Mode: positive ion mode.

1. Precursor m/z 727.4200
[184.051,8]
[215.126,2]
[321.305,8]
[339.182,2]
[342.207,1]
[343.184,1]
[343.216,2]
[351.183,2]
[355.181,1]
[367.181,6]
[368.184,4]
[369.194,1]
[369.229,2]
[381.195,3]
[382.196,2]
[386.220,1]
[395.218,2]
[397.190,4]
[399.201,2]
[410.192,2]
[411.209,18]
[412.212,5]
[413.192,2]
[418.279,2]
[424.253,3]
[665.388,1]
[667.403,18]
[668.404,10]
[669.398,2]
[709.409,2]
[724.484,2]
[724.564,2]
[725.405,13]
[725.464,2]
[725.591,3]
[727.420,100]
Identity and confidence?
Ion C39H52FN10O3+; neutral C39H51FN10O3, RDBE 19; structure open. Eluted at 7.1 min.
Fragment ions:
- 342.207 = C21H28NO3+
- 343.216 = C24H27N2+
- 369.194 = C18H22FN8+
- 382.196 = C27H25FN+
- 386.220 = C20H28N5O3+
- 413.192 = C28H26FO2+
- 424.253 = C26H33FN2O2+•
- 668.404 = C37H50N9O3+ (C2H2FN lost)
- 669.398 = C36H49N10O3+ (C3H3F lost)
- 709.409 = C39H50FN10O2+ (H2O lost)
- 727.420 = precursor

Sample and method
Organism: Sarcophyton glaucum
Mass spectrometer: maXis
Strain: S. glaucum clade F
Extract: dichloromethane-methanol (1:1)
Method: C18 reverse phase, ESI positive, maXis
Material: soft coral crude extract
Setting: Short Drop-Off
Latitude and longitude as deposited: 7.27 N, 134.53 E
Project: Sarcophyton coral samples from Palau
Accession: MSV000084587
